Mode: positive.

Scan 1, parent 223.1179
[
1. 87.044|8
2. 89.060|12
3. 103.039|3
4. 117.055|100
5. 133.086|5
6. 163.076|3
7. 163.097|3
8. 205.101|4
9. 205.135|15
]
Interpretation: Likely formula C9H18O6 ([M+H]+, ion C9H19O6+). Elutes at 2.9 min.
Fragment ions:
- 133.086 C6H13O3+ (loss of C3H6O3)
- 117.055 C5H9O3+ (loss of C4H10O3)
- 89.060 C4H9O2+ (loss of C5H10O4)
- 87.044 C4H7O2+ (loss of C5H12O4)

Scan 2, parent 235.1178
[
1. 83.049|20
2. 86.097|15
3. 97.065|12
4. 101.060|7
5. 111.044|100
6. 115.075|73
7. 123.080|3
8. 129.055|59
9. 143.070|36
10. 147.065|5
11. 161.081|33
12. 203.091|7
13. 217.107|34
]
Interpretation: Ion C10H19O6+; neutral C10H18O6, RDBE 2; structure open. Elutes at 3.8 min.
Fragment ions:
- 217.107 C10H17O5+ (loss of H2O)
- 203.091 C9H15O5+ (loss of CH4O)
- 161.081 C7H13O4+ (loss of C3H6O2)
- 147.065 C6H11O4+ (loss of C4H8O2)
- 143.070 C7H11O3+ (loss of C3H8O3)
- 129.055 C6H9O3+ (loss of C4H10O3)
- 115.075 C6H11O2+ (loss of C4H8O4)
- 111.044 C6H7O2+ (loss of C4H12O4)
- 101.060 C5H9O2+ (loss of C5H10O4)
- 97.065 C6H9O+ (loss of C4H10O5)
- 83.049 C5H7O+ (loss of C5H12O5)

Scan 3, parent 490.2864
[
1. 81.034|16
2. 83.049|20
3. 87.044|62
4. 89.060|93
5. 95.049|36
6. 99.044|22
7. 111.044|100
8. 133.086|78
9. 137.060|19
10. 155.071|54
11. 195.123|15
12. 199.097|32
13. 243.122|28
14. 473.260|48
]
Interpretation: Likely formula C20H40O12 ([M+NH4]+, ion C20H44NO12+). Elutes at 3.3 min.
Fragment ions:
- 473.260 C20H41O12+ (loss of NH3)
- 243.122 C12H19O5+
- 199.097 C10H15O4+
- 195.123 C8H19O5+
- 155.071 C8H11O3+
- 137.060 C8H9O2+
- 133.086 C6H13O3+
- 111.044 C6H7O2+
- 99.044 C5H7O2+
- 95.049 C6H7O+
- 89.060 C4H9O2+
- 87.044 C4H7O2+
- 83.049 C5H7O+
- 81.034 C5H5O+

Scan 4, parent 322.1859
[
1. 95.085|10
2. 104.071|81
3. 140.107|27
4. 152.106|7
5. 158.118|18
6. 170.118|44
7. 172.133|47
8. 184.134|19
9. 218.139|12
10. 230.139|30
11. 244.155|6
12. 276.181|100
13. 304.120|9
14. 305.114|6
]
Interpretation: Likely formula C14H27NO7 ([M+H]+, ion C14H28NO7+). Class: Carboxylic acids and derivatives. Elutes at 3.0 min.
Fragment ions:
- 276.181 C13H26NO5+ (loss of CH2O2)
- 244.155 C12H22NO4+ (loss of C2H6O3)
- 230.139 C11H20NO4+ (loss of C3H8O3)
- 218.139 C10H20NO4+ (loss of C4H8O3)
- 184.134 C10H18NO2+ (loss of C4H10O5)
- 172.133 C9H18NO2+ (loss of C5H10O5)
- 170.118 C9H16NO2+ (loss of C5H12O5)
- 158.118 C8H16NO2+ (loss of C6H12O5)
- 152.106 C9H14NO+ (loss of C5H14O6)
- 140.107 C8H14NO+ (loss of C6H14O6)
- 104.071 C4H10NO2+
- 95.085 C7H11+

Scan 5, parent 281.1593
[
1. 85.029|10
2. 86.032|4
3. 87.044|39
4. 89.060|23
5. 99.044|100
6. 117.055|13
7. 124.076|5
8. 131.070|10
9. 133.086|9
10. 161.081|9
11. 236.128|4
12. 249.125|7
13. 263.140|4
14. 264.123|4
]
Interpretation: Likely formula C12H24O7 ([M+H]+, ion C12H25O7+). Elutes at 3.8 min.
Chance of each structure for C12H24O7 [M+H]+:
- COC(=O)CCOCCOCCOCCOCCO (0.30)
- COCCOC(=O)CCOCCOCCOCCO (in silico) (0.04)
- none of these (0.66)
Fragment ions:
- 161.081 C7H13O4+ (loss of C5H12O3)
- 133.086 C6H13O3+ (loss of C6H12O4)
- 131.070 C6H11O3+ (loss of C6H14O4)
- 117.055 C5H9O3+ (loss of C7H16O4)
- 99.044 C5H7O2+ (loss of C7H18O5)
- 89.060 C4H9O2+ (loss of C8H16O5)
- 87.044 C4H7O2+ (loss of C8H18O5)
- 85.029 C4H5O2+ (loss of C8H20O5)

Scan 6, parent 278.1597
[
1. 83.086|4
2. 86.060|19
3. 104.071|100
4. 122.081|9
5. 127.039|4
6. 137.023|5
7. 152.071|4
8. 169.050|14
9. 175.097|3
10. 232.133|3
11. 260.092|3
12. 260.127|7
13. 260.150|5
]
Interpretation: Likely formula C12H23NO6 ([M+H]+, ion C12H24NO6+). Elutes at 2.9 min.
Fragment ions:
- 260.150 C12H22NO5+ (loss of H2O)
- 152.071 C8H10NO2+ (loss of C4H14O4)
- 137.023 C7H5O3+ (loss of C5H19NO3)
- 127.039 C6H7O3+ (loss of C6H17NO3)
- 122.081 C4H12NO3+ (loss of C8H12O3)
- 104.071 C4H10NO2+ (loss of C8H14O4)
- 86.060 C4H8NO+ (loss of C8H16O5)
- 83.086 C6H11+ (loss of C6H13NO6)

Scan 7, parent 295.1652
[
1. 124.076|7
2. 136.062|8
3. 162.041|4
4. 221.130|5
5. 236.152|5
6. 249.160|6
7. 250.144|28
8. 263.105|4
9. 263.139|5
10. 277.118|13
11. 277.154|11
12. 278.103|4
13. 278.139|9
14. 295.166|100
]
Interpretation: Ion formula C15H23N2O4+; adduct and structure open. Elutes at 3.1 min.
Fragment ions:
- 295.166 C15H23N2O4+ (precursor)
- 278.139 C15H20NO4+ (loss of NH3)
- 277.154 C15H21N2O3+ (loss of H2O)
- 263.139 C14H19N2O3+ (loss of CH4O)
- 250.144 C14H20NO3+ (loss of CH3NO)
- 249.160 C14H21N2O2+ (loss of CH2O2)
- 236.152 C13H20N2O2+•
- 124.076 C7H10NO+ (loss of C8H13NO3)

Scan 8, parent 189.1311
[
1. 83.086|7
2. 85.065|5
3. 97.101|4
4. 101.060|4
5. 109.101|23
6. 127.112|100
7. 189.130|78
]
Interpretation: Ion formula C10H21OS+; adduct and structure open. Elutes at 3.3 min.
Chance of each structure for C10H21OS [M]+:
- CC(=O)CCCCCC[S+](C)C (in silico) (0.11)
- none of these (0.89)
Fragment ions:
- 189.130 C10H21OS+ (precursor)
- 127.112 C8H15O+ (loss of C2H6S)
- 109.101 C8H13+ (loss of C2H8OS)
- 85.065 C5H9O+ (loss of C5H12S)
- 83.086 C6H11+ (loss of C4H10OS)

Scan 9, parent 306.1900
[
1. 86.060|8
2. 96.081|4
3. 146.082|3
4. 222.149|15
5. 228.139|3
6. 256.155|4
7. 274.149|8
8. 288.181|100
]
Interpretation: Likely formula C14H27NO6 ([M+H]+, ion C14H28NO6+). Elutes at 3.4 min.
Fragment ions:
- 288.181 C14H26NO5+ (loss of H2O)
- 222.149 C13H20NO2+ (loss of CH8O4)
- 96.081 C6H10N+
- 86.060 C4H8NO+

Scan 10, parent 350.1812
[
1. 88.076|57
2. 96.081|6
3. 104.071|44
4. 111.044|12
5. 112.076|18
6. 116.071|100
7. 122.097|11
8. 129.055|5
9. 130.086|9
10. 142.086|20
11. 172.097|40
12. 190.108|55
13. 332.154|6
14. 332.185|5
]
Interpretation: Ion formula C15H28NO8+; adduct and structure open. Elutes at 3.8 min.
Fragment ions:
- 190.108 C8H16NO4+ (loss of C7H12O4)
- 172.097 C8H14NO3+ (loss of C7H14O5)
- 142.086 C7H12NO2+
- 130.086 C6H12NO2+
- 129.055 C6H9O3+
- 122.097 C8H12N+
- 116.071 C5H10NO2+
- 112.076 C6H10NO+
- 111.044 C6H7O2+
- 104.071 C4H10NO2+
- 96.081 C6H10N+
- 88.076 C4H10NO+

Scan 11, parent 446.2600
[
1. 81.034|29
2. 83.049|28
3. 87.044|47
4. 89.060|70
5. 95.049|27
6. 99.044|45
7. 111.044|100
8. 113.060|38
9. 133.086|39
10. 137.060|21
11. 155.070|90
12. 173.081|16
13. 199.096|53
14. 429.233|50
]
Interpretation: Likely formula C18H36O11 ([M+NH4]+, ion C18H40NO11+). Elutes at 2.9 min.
Fragment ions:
- 429.233 C18H37O11+ (loss of NH3)
- 199.096 C10H15O4+
- 173.081 C8H13O4+
- 155.070 C8H11O3+
- 137.060 C8H9O2+
- 133.086 C6H13O3+
- 113.060 C6H9O2+
- 111.044 C6H7O2+
- 99.044 C5H7O2+
- 95.049 C6H7O+
- 89.060 C4H9O2+
- 87.044 C4H7O2+
- 83.049 C5H7O+
- 81.034 C5H5O+

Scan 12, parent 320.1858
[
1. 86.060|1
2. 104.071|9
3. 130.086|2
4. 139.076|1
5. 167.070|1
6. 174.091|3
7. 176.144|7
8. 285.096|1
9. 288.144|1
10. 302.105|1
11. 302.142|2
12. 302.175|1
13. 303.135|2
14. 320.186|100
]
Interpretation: Ion formula C18H26NO4+; adduct and structure open. Elutes at 3.3 min.
Fragment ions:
- 320.186 C18H26NO4+ (precursor)
- 302.175 C18H24NO3+ (loss of H2O)
- 176.144 C12H18N+ (loss of C6H8O4)
- 174.091 C11H12NO+ (loss of C7H14O3)
- 167.070 C9H11O3+ (loss of C9H15NO)
- 139.076 C8H11O2+ (loss of C10H15NO2)
- 130.086 C6H12NO2+ (loss of C12H14O2)
- 104.071 C4H10NO2+
- 86.060 C4H8NO+

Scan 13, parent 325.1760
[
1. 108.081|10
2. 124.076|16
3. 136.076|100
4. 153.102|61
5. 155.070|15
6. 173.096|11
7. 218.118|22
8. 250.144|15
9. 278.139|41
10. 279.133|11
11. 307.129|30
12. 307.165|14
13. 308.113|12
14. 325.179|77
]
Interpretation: Not annotated. Elutes at 3.1 min.

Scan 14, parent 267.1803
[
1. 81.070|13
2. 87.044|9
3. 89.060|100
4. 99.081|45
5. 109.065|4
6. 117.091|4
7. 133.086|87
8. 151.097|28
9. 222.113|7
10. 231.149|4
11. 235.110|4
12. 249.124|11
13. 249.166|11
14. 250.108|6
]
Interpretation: Unassigned. Elutes at 3.5 min.

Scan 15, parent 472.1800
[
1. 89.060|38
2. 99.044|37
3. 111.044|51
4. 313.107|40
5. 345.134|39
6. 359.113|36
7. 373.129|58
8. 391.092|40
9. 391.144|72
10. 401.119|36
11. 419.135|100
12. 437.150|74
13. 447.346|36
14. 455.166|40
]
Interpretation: Likely formula C21H26O11 ([M+NH4]+, ion C21H30NO11+). Elutes at 3.7 min.
Fragment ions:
- 419.135 C21H23O9+ (loss of 2 H2O + NH3)
- 373.129 C20H21O7+ (loss of CH9NO4)
- 359.113 C19H19O7+ (loss of C2H11NO4)
- 345.134 C19H21O6+ (loss of C2H9NO5)
- 313.107 C18H17O5+ (loss of C3H13NO6)
- 111.044 C6H7O2+
- 99.044 C5H7O2+
- 89.060 C4H9O2+

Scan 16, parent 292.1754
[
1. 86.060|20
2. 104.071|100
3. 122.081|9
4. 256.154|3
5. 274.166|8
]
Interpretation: Likely formula C13H25NO6 ([M+H]+, ion C13H26NO6+). Elutes at 3.8 min.
Chance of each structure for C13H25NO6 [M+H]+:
- O=C(O)CCCCCCCC(=O)NC(CO)(CO)CO (in silico) (0.20)
- none of these (0.80)
Fragment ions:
- 274.166 C13H24NO5+ (loss of H2O)
- 122.081 C4H12NO3+ (loss of C9H14O3)
- 104.071 C4H10NO2+ (loss of C9H16O4)
- 86.060 C4H8NO+

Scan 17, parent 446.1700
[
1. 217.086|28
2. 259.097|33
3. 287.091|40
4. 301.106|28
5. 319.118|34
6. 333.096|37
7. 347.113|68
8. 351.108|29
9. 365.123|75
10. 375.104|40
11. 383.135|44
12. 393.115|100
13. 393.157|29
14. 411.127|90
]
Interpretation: No confident match or formula. Elutes at 3.5 min.

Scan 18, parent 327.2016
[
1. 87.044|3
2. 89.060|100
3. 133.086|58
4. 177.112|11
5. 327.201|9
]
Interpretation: Ion formula C14H31O8+; adduct and structure open. Class: Organooxygen compounds. Elutes at 3.3 min.
Fragment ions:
- 327.201 C14H31O8+ (precursor)
- 177.112 C8H17O4+ (loss of C6H14O4)
- 133.086 C6H13O3+ (loss of C8H18O5)
- 89.060 C4H9O2+

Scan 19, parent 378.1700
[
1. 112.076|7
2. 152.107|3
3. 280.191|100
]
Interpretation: Unassigned. Elutes at 3.4 min.

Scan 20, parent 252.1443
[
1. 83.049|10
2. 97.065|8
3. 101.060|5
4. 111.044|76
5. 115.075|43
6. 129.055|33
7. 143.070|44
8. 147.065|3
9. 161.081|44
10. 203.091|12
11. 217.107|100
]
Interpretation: Ion formula C10H22NO6+; adduct and structure open. Elutes at 3.8 min.
Fragment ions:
- 217.107 C10H17O5+ (loss of H2O + NH3)
- 203.091 C9H15O5+ (loss of CH7NO)
- 161.081 C7H13O4+ (loss of C3H9NO2)
- 143.070 C7H11O3+ (loss of C3H11NO3)
- 129.055 C6H9O3+ (loss of C4H13NO3)
- 115.075 C6H11O2+ (loss of C4H11NO4)
- 111.044 C6H7O2+ (loss of C4H15NO4)
- 101.060 C5H9O2+ (loss of C5H13NO4)
- 97.065 C6H9O+ (loss of C4H13NO5)
- 83.049 C5H7O+ (loss of C5H15NO5)

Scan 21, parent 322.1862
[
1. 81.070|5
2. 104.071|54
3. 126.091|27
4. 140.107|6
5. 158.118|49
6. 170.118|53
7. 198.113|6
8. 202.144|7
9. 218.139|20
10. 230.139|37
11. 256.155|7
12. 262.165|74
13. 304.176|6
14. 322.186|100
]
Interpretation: Ion formula C14H28NO7+; adduct and structure open. Class: Carboxylic acids and derivatives. Elutes at 3.6 min.
Fragment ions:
- 322.186 C14H28NO7+ (precursor)
- 304.176 C14H26NO6+ (loss of H2O)
- 262.165 C12H24NO5+ (loss of C2H4O2)
- 256.155 C13H22NO4+ (loss of CH6O3)
- 230.139 C11H20NO4+ (loss of C3H8O3)
- 218.139 C10H20NO4+ (loss of C4H8O3)
- 202.144 C10H20NO3+ (loss of C4H8O4)
- 170.118 C9H16NO2+ (loss of C5H12O5)
- 158.118 C8H16NO2+ (loss of C6H12O5)
- 140.107 C8H14NO+ (loss of C6H14O6)
- 126.091 C7H12NO+ (loss of C7H16O6)
- 104.071 C4H10NO2+
- 81.070 C6H9+

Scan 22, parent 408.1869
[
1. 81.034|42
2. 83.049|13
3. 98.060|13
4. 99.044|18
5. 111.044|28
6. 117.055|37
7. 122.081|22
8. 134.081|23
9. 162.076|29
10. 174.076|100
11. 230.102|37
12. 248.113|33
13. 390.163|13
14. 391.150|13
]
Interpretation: Formula only (level 4): ion C17H30NO10+; adduct uncertain. Elutes at 3.3 min.
Fragment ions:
- 248.113 C10H18NO6+ (loss of C7H12O4)
- 230.102 C10H16NO5+ (loss of C7H14O5)
- 174.076 C7H12NO4+
- 162.076 C6H12NO4+
- 117.055 C5H9O3+
- 111.044 C6H7O2+
- 99.044 C5H7O2+
- 83.049 C5H7O+
- 81.034 C5H5O+

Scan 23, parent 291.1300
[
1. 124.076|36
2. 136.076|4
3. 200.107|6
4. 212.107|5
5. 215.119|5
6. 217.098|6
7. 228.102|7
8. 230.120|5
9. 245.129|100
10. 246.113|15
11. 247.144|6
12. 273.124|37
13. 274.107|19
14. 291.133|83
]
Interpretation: Not annotated. Elutes at 4.0 min.

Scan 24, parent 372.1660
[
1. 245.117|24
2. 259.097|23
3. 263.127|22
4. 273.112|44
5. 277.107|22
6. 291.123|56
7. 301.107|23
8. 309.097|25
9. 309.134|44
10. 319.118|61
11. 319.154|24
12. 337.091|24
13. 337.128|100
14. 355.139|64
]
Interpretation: Likely formula C17H22O8 ([M+NH4]+, ion C17H26NO8+). Elutes at 3.9 min.
Fragment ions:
- 355.139 C17H23O8+ (loss of NH3)
- 337.128 C17H21O7+ (loss of H2O + NH3)
- 319.118 C17H19O6+ (loss of 2 H2O + NH3)
- 309.134 C16H21O6+ (loss of CH5NO2)
- 309.097 C15H17O7+ (loss of C2H9NO)
- 301.107 C17H17O5+ (loss of H9NO3)
- 291.123 C16H19O5+ (loss of CH7NO3)
- 277.107 C15H17O5+ (loss of C2H9NO3)
- 273.112 C16H17O4+ (loss of CH9NO4)
- 263.127 C15H19O4+ (loss of C2H7NO4)
- 259.097 C15H15O4+ (loss of C2H11NO4)
- 245.117 C15H17O3+ (loss of C2H9NO5)

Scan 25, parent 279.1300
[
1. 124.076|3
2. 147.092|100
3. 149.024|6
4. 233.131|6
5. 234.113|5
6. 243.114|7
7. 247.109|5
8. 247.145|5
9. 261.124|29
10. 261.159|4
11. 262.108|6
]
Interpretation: Not annotated. Elutes at 3.2 min.

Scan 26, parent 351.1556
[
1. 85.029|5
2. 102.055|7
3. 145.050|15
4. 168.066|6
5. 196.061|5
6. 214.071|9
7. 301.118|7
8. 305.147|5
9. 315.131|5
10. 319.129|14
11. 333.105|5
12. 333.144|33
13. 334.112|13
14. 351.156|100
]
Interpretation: Ion formula C17H23N2O6+; adduct and structure open. Elutes at 3.4 min.
Fragment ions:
- 351.156 C17H23N2O6+ (precursor)
- 333.144 C17H21N2O5+ (loss of H2O)
- 319.129 C16H19N2O5+ (loss of CH4O)
- 301.118 C16H17N2O4+ (loss of CH6O2)
- 214.071 C9H12NO5+ (loss of C8H11NO)
- 196.061 C9H10NO4+ (loss of C8H13NO2)
- 168.066 C8H10NO3+ (loss of C9H13NO3)
- 145.050 C6H9O4+
- 102.055 C4H8NO2+
- 85.029 C4H5O2+

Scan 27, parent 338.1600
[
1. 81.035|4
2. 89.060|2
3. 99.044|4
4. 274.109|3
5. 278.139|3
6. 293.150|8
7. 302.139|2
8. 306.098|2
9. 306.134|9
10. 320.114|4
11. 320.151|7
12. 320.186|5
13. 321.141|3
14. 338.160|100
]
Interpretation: Ion formula C17H24NO6+; adduct and structure open. Elutes at 4.0 min.
Chance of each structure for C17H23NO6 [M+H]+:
- COC(=O)C1=C(C)NC2(C)C(C(=O)OC)CC1C2(C(C)=O)C(C)=O (0.20)
- none of these (0.80)
Fragment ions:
- 338.160 C17H24NO6+ (precursor)
- 320.151 C17H22NO5+ (loss of H2O)
- 306.134 C16H20NO5+ (loss of CH4O)
- 302.139 C17H20NO4+ (loss of 2 H2O)
- 278.139 C15H20NO4+ (loss of C2H4O2)
- 99.044 C5H7O2+
- 89.060 C4H9O2+

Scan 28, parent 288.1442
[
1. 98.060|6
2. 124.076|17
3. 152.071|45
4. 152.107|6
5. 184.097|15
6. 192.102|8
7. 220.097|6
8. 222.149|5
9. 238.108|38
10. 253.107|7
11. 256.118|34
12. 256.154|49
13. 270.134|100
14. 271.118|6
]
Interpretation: Ion formula C13H22NO6+; adduct and structure open. Elutes at 3.4 min.
Fragment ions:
- 271.118 C13H19O6+ (loss of NH3)
- 270.134 C13H20NO5+ (loss of H2O)
- 256.118 C12H18NO5+ (loss of CH4O)
- 253.107 C13H17O5+ (loss of H2O + NH3)
- 238.108 C12H16NO4+ (loss of CH6O2)
- 220.097 C12H14NO3+ (loss of CH8O3)
- 192.102 C11H14NO2+ (loss of C2H8O4)
- 184.097 C9H14NO3+ (loss of C4H8O3)
- 152.107 C9H14NO+ (loss of C4H8O5)
- 152.071 C8H10NO2+ (loss of C5H12O4)
- 124.076 C7H10NO+ (loss of C6H12O5)
- 98.060 C5H8NO+ (loss of C8H14O5)

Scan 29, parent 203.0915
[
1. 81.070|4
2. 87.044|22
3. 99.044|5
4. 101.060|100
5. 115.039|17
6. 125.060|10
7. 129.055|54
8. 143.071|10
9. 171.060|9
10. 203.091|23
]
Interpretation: Ion formula C9H15O5+; adduct and structure open. Elutes at 3.0 min.
Fragment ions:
- 203.091 C9H15O5+ (precursor)
- 143.071 C7H11O3+ (loss of C2H4O2)
- 129.055 C6H9O3+ (loss of C3H6O2)
- 125.060 C7H9O2+ (loss of C2H6O3)
- 115.039 C5H7O3+ (loss of C4H8O2)
- 101.060 C5H9O2+ (loss of C4H6O3)
- 99.044 C5H7O2+ (loss of C4H8O3)
- 87.044 C4H7O2+ (loss of C5H8O3)

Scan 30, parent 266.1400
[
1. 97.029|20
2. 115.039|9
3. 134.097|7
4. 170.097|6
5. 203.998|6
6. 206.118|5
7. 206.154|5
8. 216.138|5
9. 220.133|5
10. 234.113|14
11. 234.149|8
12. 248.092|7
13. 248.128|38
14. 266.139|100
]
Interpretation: Ion formula C14H20NO4+; adduct and structure open. Elutes at 3.3 min.
Fragment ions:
- 266.139 C14H20NO4+ (precursor)
- 248.128 C14H18NO3+ (loss of H2O)
- 234.113 C13H16NO3+ (loss of CH4O)
- 220.133 C13H18NO2+ (loss of CH2O2)
- 206.118 C12H16NO2+ (loss of C2H4O2)
- 170.097 C12H12N+ (loss of C2H8O4)
- 134.097 C9H12N+ (loss of C5H8O4)
- 115.039 C5H7O3+ (loss of C9H13NO)
- 97.029 C5H5O2+ (loss of C9H15NO2)

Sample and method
Source given for the study: environmental samples
Acquired on: Q Exactive
Extract: solid-phase extraction (PPL)
Setting: coral reef, Moorea
Material: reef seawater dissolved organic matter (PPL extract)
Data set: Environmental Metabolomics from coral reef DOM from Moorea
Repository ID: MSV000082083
